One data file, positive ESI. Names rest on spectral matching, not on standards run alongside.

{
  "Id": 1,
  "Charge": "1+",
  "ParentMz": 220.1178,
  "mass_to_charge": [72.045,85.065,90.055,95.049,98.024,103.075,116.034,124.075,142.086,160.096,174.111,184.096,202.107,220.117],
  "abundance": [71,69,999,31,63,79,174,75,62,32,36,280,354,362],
  "label": ["C3H6NO+","C5H9O+","C3H8NO2+","C6H7O+","C4H4NO2+","C5H11O2+ (*C(O)C(C)(C)CO)","C4H6NO3+ (*C(=O)NCCC(=O)O)","C7H10NO+ loss of C2H8O4","C7H12NO2+ loss of C2H6O3","C7H14NO3+ (*CNC(=O)C(O)C(C)(C)CO)","C8H16NO3+ loss of CH2O2","C9H14NO3+ loss of 2 H2O","C9H16NO4+ loss of H2O","C9H18NO5+ (precursor)"]
}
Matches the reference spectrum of pantothenic acid. Formula C9H17NO5, ion [M+H]+, structure OCC(C)(C)C(O)C(=O)NCCC(=O)O. (Organooxygen compounds). RT 5.9 min.

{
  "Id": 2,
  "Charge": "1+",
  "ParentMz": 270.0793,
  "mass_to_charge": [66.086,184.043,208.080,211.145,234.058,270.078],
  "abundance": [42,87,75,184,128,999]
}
No confident match or formula. RT 5.9 min.

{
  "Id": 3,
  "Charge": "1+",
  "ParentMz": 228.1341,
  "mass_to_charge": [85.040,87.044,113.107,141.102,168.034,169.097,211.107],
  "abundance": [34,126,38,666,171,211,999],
  "label": ["","C4H7O2+","","C7H13N2O+ loss of C3H5NO2","","C8H13N2O2+ loss of C2H5NO","C10H15N2O3+ loss of NH3"]
}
Ion C10H18N3O3+, likely [M+H]+ of C10H17N3O3; structure open. RT 5.9 min.
Ranked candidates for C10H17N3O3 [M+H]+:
CC(C)CC1NC(=O)C(CC(N)=O)NC1=O (6%)
Cordycedipeptide A, CCC(C)C1NC(=O)C(CC(N)=O)NC1=O (6%)
something else (88%)

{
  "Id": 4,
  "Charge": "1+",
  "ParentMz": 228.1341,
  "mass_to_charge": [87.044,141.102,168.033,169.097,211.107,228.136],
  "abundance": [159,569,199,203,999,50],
  "label": ["C4H7O2+","C7H13N2O+ loss of C3H5NO2","","C8H13N2O2+ loss of C2H5NO","C10H15N2O3+ loss of NH3","C10H18N3O3+ (precursor)"]
}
Ion C10H18N3O3+, likely [M+H]+ of C10H17N3O3; structure open. RT 5.9 min.
Ranked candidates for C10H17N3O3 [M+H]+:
CC(C)CC1NC(=O)C(CC(N)=O)NC1=O (6%)
Cordycedipeptide A, CCC(C)C1NC(=O)C(CC(N)=O)NC1=O (6%)
something else (88%)

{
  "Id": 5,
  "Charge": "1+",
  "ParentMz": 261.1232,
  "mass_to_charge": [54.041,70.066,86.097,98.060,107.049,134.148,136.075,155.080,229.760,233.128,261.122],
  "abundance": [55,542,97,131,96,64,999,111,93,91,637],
  "label": ["","C4H8N+ pyrrolinium (proline/pyrrolidine immonium)","","C5H8NO+","C7H7O+ hydroxybenzyl","","C8H10NO+ tyrosine immonium","C7H11N2O2+ (*C1N=C(O)C2CCCN2C1=O)","","C13H17N2O2+ loss of CO","C14H17N2O3+ (precursor)"]
}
C14H16N2O3, seen as [M+H]+. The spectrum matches cyclo(tyrosyl-prolyl), C1(=O)C(Cc2ccc(O)cc2)N=C(O)C2CCCN12 (MSI level 2). A positional isomer or stereoisomer could give the same spectrum. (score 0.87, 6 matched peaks). RT 5.9 min.

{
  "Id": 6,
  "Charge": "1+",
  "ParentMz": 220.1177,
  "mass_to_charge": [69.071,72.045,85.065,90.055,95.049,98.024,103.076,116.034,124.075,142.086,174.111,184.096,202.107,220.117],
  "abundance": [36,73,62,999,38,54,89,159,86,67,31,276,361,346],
  "label": ["C5H9+","C3H6NO+","C5H9O+","C3H8NO2+","C6H7O+","C4H4NO2+","C5H11O2+ (*C(O)C(C)(C)CO)","C4H6NO3+ (*C(=O)NCCC(=O)O)","C7H10NO+ loss of C2H8O4","C7H12NO2+ loss of C2H6O3","C8H16NO3+ loss of CH2O2","C9H14NO3+ loss of 2 H2O","C9H16NO4+ loss of H2O","C9H18NO5+ (precursor)"]
}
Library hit: pantothenic acid; C9H17NO5; [M+H]+; CC(C)(CO)C(O)C(=O)NCCC(=O)O. Class: Organic oxygen compounds > Organooxygen compounds. RT 5.9 min.

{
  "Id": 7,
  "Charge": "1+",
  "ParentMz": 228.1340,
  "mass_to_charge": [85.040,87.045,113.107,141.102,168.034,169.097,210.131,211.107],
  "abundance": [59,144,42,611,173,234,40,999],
  "label": ["C3H5N2O+","C4H7O2+","C6H13N2+","C7H13N2O+ loss of C3H5NO2","","C8H13N2O2+ loss of C2H5NO","","C10H15N2O3+ loss of NH3"]
}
Ion C10H18N3O3+, likely [M+H]+ of C10H17N3O3; structure open. RT 5.9 min.
Ranked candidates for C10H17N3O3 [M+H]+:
CC(C)CC1NC(=O)C(CC(N)=O)NC1=O (6%)
Cordycedipeptide A, CCC(C)C1NC(=O)C(CC(N)=O)NC1=O (6%)
something else (88%)

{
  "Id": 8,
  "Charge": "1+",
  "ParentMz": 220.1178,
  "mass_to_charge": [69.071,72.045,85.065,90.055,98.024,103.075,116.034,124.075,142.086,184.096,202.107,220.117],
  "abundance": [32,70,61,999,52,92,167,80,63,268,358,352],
  "label": ["C5H9+","C3H6NO+","C5H9O+","C3H8NO2+","C4H4NO2+","C5H11O2+ (*C(O)C(C)(C)CO)","C4H6NO3+ (*C(=O)NCCC(=O)O)","C7H10NO+ loss of C2H8O4","C7H12NO2+ loss of C2H6O3","C9H14NO3+ loss of 2 H2O","C9H16NO4+ loss of H2O","C9H18NO5+ (precursor)"]
}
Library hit: pantothenic acid; C9H17NO5; [M+H]+; N(CCC(=O)O)C(=O)C(O)C(C)(C)CO. A positional isomer or stereoisomer could give the same spectrum. Compound class: Organooxygen compounds. RT 5.9 min.

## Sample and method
Species: Streptomyces coelicolor
Acquired on: Diones UltiMate 3000
Preparation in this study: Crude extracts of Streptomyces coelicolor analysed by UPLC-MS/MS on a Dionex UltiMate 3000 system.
Title: Streptomyces data August 2019
Repository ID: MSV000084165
